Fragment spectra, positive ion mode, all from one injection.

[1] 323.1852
97.0289,704 <C5H5O2+> | 107.0859,693 <C8H11+> | 109.0654,576 <C7H9O+> | 123.0809,671 <C8H11O+> | 131.0706,878 <C6H11O3+> | 151.0755,2019 <C9H11O2+> | 157.1013,593 <C12H13+> | 161.0964,659 <C11H13O+> | 171.1174,609 <C13H15+> | 175.1117,823 <C12H15O+> | 179.0704,694 <C10H11O3+> | 189.1277,920 <C13H17O+> | 207.1382,823 <C13H19O2+> | 213.1283,584 <C15H17O+> | 217.1224,842 <C14H17O2+> | 235.1330,10000 <C14H19O3+ (loss of C4H8O2)> | 259.1331,815 <C16H19O3+ (loss of C2H8O2)> | 259.1688,724 | 287.1650,970 <C18H23O3+ (loss of 2 H2O)> | 305.1388,840 | 305.1753,1564 <C18H25O4+ (loss of H2O)> | 323.1852,6323 <C18H27O5+ (precursor)>
What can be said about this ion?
Ion formula C18H27O5+; adduct and structure open. Estimated probability 1.00. RT = 375 s

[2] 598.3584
84.0450,1803 <C4H6NO+> | 91.0548,1346 <C7H7+> | 93.0704,2147 <C7H9+> | 95.0861,3313 <C7H11+> | 96.0450,2247 <C5H6NO+> | 104.1075,5410 <C5H14NO+> | 105.0704,1606 <C8H9+> | 107.0858,3813 <C8H11+> | 109.0653,1460 <C7H9O+> | 109.1013,1752 <C8H13+> | 119.0860,1732 <C9H11+> | 121.1015,4199 <C9H13+> | 132.1021,1396 <C6H14NO2+> | 133.1016,1428 <C10H13+> | 149.0964,1641 <C10H13O+> | 161.1325,1632 <C12H17+> | 165.0910,2598 <C10H13O2+> | 272.1494,4509 <C13H22NO5+> | 544.3275,1438 <C31H46NO7+ (loss of 3 H2O)> | 562.3419,2244 | 580.3479,3186 <C31H50NO9+ (loss of H2O)> | 598.3613,10000 <C31H52NO10+ (precursor)>
Best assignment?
Ion formula probably C31H52NO10+. Estimated probability 0.82. RT = 382 s

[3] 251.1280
81.0706,1898 <C6H9+> | 93.0704,2664 <C7H9+> | 99.0445,1945 <C5H7O2+> | 105.0703,2408 <C8H9+> | 107.0860,2438 <C8H11+> | 109.0652,2043 <C7H9O+> | 121.1016,1841 <C9H13+> | 123.0808,2274 <C8H11O+> | 133.1012,3547 <C10H13+> | 135.0806,1973 <C9H11O+> | 145.1013,2649 <C11H13+> | 149.0962,2959 <C10H13O+> | 175.1119,2725 <C12H15O+ (loss of C2H4O3)> | 187.1119,2205 <C13H15O+ (loss of CH2O2 + H2O)> | 191.1066,2756 <C12H15O2+ (loss of C2H4O2)> | 191.1431,1904 | 205.1225,3250 <C13H17O2+ (loss of CH2O2)> | 213.0758,2102 | 215.1432,2118 | 233.1172,4880 <C14H17O3+ (loss of H2O)> | 233.1533,4255 | 251.1278,10000 <C14H19O4+ (precursor)>
Best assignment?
C14H19O4+; most likely C14H18O4 as [M+H]+. No structure assigned. Estimated probability 0.94. RT = 379 s

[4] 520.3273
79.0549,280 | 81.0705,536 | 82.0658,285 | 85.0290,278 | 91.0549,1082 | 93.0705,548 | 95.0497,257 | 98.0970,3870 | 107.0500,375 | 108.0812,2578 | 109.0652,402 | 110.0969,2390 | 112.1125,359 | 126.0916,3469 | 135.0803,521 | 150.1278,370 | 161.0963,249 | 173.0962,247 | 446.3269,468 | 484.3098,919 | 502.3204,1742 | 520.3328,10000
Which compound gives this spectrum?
No confident match or formula. RT = 381 s

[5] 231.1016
131.0494,1904 <C9H7O+> | 137.0599,312 | 143.0856,335 | 157.1015,334 | 159.0442,409 <C10H7O2+ (loss of C4H8O)> | 161.0596,354 | 171.0804,312 | 171.1167,355 | 185.0959,404 <C13H13O+ (loss of CH2O2)> | 185.1325,352 | 189.0548,10000 <C11H9O3+ (loss of C3H6)> | 203.0702,642 <C12H11O3+ (loss of C2H4)> | 213.0909,466 <C14H13O2+ (loss of H2O)> | 231.1007,1816 <C14H15O3+ (precursor)>
Which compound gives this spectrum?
Ion formula C14H15O3+; adduct and structure open. Likely class: Coumarins and derivatives. Estimated probability 1.00. RT = 381 s.
Chance of each structure for C14H14O3 [M+H]+: C=C(C)Cc1c(OC)ccc2ccc(=O)oc12 (in silico) 0.10; CC=CCc1c(OC)ccc2ccc(=O)oc12 (in silico) 0.05; something else 0.85

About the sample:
Source given for the study: environmental samples
Mass spectrometer: Q Exactive
Preparation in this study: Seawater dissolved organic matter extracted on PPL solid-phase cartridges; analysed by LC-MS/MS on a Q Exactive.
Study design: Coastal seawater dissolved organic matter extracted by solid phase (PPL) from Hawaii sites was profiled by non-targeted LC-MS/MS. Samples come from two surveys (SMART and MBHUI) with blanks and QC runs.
Extract: PPL solid phase extraction
Material: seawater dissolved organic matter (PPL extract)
Setting: coastal survey (SMART)
Title: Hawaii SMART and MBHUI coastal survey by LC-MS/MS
